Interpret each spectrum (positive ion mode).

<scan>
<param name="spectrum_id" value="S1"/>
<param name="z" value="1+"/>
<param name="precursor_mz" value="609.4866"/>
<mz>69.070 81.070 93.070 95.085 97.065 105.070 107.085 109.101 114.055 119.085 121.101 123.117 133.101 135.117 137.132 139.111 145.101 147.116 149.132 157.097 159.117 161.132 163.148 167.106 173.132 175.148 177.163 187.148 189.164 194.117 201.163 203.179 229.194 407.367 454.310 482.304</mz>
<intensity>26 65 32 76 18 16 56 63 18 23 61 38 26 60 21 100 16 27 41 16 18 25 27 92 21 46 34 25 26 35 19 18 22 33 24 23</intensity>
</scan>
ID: The ion is C40H65O4+. Estimated probability 0.96. RT = 9.3 min.
Fragment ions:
  69.070: C5H9+
  81.070: C6H9+
  93.070: C7H9+
  95.085: C7H11+
  97.065: C6H9O+
  105.070: C8H9+
  107.085: C8H11+
  109.101: C8H13+
  119.085: C9H11+
  121.101: C9H13+
  123.117: C9H15+
  133.101: C10H13+
  135.117: C10H15+
  137.132: C10H17+
  139.111: C9H15O+
  145.101: C11H13+
  147.116: C11H15+
  149.132: C11H17+
  159.117: C12H15+
  161.132: C12H17+
  163.148: C12H19+
  167.106: C10H15O2+
  173.132: C13H17+
  175.148: C13H19+
  177.163: C13H21+
  187.148: C14H19+
  189.164: C14H21+
  201.163: C15H21+
  203.179: C15H23+
  229.194: C17H25+
  407.367: C30H47+

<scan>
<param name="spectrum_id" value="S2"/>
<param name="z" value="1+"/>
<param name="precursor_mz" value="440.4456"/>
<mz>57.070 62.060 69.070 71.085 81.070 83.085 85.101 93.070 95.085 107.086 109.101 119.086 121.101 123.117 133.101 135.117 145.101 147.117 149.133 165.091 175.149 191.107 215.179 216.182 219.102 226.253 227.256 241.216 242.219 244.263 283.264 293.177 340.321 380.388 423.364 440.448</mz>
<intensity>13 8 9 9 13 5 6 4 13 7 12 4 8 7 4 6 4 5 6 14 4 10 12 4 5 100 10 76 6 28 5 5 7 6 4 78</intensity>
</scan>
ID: Likely formula C28H57NO2 ([M+H]+, ion C28H58NO2+). Class: Fatty Acyls. Estimated probability 0.93. RT = 9.4 min.
Fragment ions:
  57.070: C4H9+
  62.060: C2H8NO+
  69.070: C5H9+
  71.085: C5H11+
  81.070: C6H9+
  83.085: C6H11+
  85.101: C6H13+
  93.070: C7H9+
  95.085: C7H11+
  107.086: C8H11+
  109.101: C8H13+
  121.101: C9H13+
  123.117: C9H15+
  133.101: C10H13+
  135.117: C10H15+
  147.117: C11H15+
  149.133: C11H17+
  226.253: C15H32N+
  241.216: C15H29O2+
  244.263: C15H34NO+
  283.264: C18H35O2+
  340.321: C21H42NO2+
  380.388: C25H50NO+
  440.448: C28H58NO2+ precursor

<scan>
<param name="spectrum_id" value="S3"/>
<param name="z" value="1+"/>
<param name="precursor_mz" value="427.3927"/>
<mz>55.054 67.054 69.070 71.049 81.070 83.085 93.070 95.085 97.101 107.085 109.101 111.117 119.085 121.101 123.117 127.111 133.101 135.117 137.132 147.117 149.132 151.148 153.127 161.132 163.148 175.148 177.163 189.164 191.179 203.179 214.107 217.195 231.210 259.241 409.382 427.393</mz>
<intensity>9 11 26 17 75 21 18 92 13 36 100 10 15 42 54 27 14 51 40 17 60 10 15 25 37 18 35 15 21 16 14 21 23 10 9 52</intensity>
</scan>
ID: The ion is C30H51O+. Class: Prenol lipids. Estimated probability 1.00. RT = 9.6 min.
Fragment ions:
  55.054: C4H7+
  67.054: C5H7+
  69.070: C5H9+
  71.049: C4H7O+
  81.070: C6H9+
  83.085: C6H11+
  93.070: C7H9+
  95.085: C7H11+
  97.101: C7H13+
  107.085: C8H11+
  109.101: C8H13+
  111.117: C8H15+
  119.085: C9H11+
  121.101: C9H13+
  123.117: C9H15+
  127.111: C8H15O+
  133.101: C10H13+
  135.117: C10H15+
  137.132: C10H17+
  147.117: C11H15+
  149.132: C11H17+
  151.148: C11H19+
  153.127: C10H17O+
  161.132: C12H17+
  163.148: C12H19+
  175.148: C13H19+
  177.163: C13H21+
  189.164: C14H21+
  191.179: C14H23+
  203.179: C15H23+
  217.195: C16H25+
  231.210: C17H27+
  259.241: C19H31+
  409.382: C30H49+
  427.393: C30H51O+ precursor

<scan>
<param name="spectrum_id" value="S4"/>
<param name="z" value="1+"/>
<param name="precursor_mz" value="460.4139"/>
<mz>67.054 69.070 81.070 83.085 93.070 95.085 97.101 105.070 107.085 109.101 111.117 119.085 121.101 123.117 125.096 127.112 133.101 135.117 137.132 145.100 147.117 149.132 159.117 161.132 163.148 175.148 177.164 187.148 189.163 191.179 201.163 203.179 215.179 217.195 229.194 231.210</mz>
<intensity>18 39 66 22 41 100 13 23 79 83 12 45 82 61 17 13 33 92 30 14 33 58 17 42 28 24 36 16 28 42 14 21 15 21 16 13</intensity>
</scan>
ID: The ion is C30H54NO2+. Class: Prenol lipids. Estimated probability 1.00. RT = 9.7 min.
Fragment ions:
  67.054: C5H7+
  69.070: C5H9+
  81.070: C6H9+
  83.085: C6H11+
  93.070: C7H9+
  95.085: C7H11+
  97.101: C7H13+
  105.070: C8H9+
  107.085: C8H11+
  109.101: C8H13+
  111.117: C8H15+
  119.085: C9H11+
  121.101: C9H13+
  123.117: C9H15+
  125.096: C8H13O+
  127.112: C8H15O+
  133.101: C10H13+
  135.117: C10H15+
  137.132: C10H17+
  145.100: C11H13+
  147.117: C11H15+
  149.132: C11H17+
  159.117: C12H15+
  161.132: C12H17+
  163.148: C12H19+
  175.148: C13H19+
  177.164: C13H21+
  187.148: C14H19+
  189.163: C14H21+
  191.179: C14H23+
  201.163: C15H21+
  203.179: C15H23+
  215.179: C16H23+
  217.195: C16H25+
  229.194: C17H25+
  231.210: C17H27+

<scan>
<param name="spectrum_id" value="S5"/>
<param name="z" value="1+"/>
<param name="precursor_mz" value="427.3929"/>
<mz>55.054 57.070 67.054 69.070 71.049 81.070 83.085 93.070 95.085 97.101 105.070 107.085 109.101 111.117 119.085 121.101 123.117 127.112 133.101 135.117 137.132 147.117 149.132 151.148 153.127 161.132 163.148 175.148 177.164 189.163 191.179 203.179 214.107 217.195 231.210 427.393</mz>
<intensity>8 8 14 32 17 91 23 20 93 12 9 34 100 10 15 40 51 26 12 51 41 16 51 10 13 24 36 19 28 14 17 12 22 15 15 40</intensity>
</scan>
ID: Likely formula C30H50O ([M+H]+, ion C30H51O+). Class: Prenol lipids. Estimated probability 0.94. RT = 10.3 min.
Ranked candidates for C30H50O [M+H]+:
  Friedelin, CC1C(=O)CCC2C1(C)CCC1C2(C)CCC2(C)C3CC(C)(C)CCC3(C)CCC12C 0.29
  Germanicol, CC1(C)C=C2C3CCC4C5(C)CCC(O)C(C)(C)C5CCC4(C)C3(C)CCC2(C)CC1 0.08
  CC1C(=O)CCC2C1(C)CCC1(C)C3(C)CCC4(C)CCC(C)(C)CC4C3CCC21C 0.05
  CC1CC(C)(C)CC2C1CCC1(C)C3CCC4(C)C(C)C(=O)CCC4C3(C)CCC21C 0.03
  not listed 0.55
Fragment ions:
  55.054: C4H7+
  57.070: C4H9+
  67.054: C5H7+
  69.070: C5H9+
  71.049: C4H7O+
  81.070: C6H9+
  83.085: C6H11+
  93.070: C7H9+
  95.085: C7H11+
  97.101: C7H13+
  105.070: C8H9+
  107.085: C8H11+
  109.101: C8H13+
  111.117: C8H15+
  119.085: C9H11+
  121.101: C9H13+
  123.117: C9H15+
  127.112: C8H15O+
  133.101: C10H13+
  135.117: C10H15+
  137.132: C10H17+
  147.117: C11H15+
  149.132: C11H17+
  151.148: C11H19+
  153.127: C10H17O+
  161.132: C12H17+
  163.148: C12H19+
  175.148: C13H19+
  177.164: C13H21+
  189.163: C14H21+
  191.179: C14H23+
  203.179: C15H23+
  217.195: C16H25+
  231.210: C17H27+
  427.393: C30H51O+ precursor

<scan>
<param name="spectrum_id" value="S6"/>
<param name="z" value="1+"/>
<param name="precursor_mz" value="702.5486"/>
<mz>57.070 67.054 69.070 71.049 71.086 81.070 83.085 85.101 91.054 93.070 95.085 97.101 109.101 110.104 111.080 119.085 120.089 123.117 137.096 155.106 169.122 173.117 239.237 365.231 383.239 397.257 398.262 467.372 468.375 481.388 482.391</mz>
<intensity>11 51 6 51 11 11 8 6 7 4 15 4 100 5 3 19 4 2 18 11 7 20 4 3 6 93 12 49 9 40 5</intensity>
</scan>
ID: Likely formula C39H72O9 ([M+NH4]+, ion C39H76NO9+). Estimated probability 0.92. RT = 10.3 min.
Fragment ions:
  57.070: C4H9+
  67.054: C5H7+
  69.070: C5H9+
  71.049: C4H7O+
  71.086: C5H11+
  81.070: C6H9+
  83.085: C6H11+
  85.101: C6H13+
  91.054: C7H7+
  93.070: C7H9+
  95.085: C7H11+
  109.101: C8H13+
  119.085: C9H11+
  137.096: C9H13O+
  155.106: C9H15O2+
  169.122: C10H17O2+
  173.117: C9H17O3+
  239.237: C16H31O+
  467.372: C28H51O5+
  481.388: C29H53O5+

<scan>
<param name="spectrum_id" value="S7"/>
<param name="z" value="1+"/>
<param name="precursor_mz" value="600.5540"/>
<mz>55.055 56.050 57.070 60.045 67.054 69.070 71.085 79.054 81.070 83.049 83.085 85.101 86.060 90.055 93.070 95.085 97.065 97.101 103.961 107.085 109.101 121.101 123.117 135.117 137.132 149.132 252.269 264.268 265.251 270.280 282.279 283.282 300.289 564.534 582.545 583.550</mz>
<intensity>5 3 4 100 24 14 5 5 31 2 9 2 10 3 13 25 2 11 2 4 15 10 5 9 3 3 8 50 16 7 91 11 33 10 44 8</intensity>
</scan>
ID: The ion is C36H74NO5+. Estimated probability 1.00. RT = 10.8 min.
Fragment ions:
  55.055: C4H7+
  57.070: C4H9+
  60.045: C2H6NO+
  67.054: C5H7+
  69.070: C5H9+
  71.085: C5H11+
  79.054: C6H7+
  81.070: C6H9+
  83.085: C6H11+
  86.060: C4H8NO+
  93.070: C7H9+
  95.085: C7H11+
  97.101: C7H13+
  107.085: C8H11+
  109.101: C8H13+
  121.101: C9H13+
  123.117: C9H15+
  135.117: C10H15+
  252.269: C17H34N+
  264.268: C18H34N+
  282.279: C18H36NO+
  300.289: C18H38NO2+
  564.534: C36H70NO3+
  582.545: C36H72NO4+

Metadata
Species: Alternaria
MS platform: Q Exactive
Study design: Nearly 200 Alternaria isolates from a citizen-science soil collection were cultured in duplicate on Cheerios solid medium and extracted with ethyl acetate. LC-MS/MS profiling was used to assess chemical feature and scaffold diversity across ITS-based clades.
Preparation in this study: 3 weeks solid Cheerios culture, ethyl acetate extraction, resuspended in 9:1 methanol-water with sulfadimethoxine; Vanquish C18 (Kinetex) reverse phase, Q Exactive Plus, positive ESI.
Run details: extract: ethyl acetate; time: 3 weeks; method: C18 reverse phase, positive ESI, Q Exactive; material: fungal culture extract
Project: Chemical and Genetic Fungal Diversity
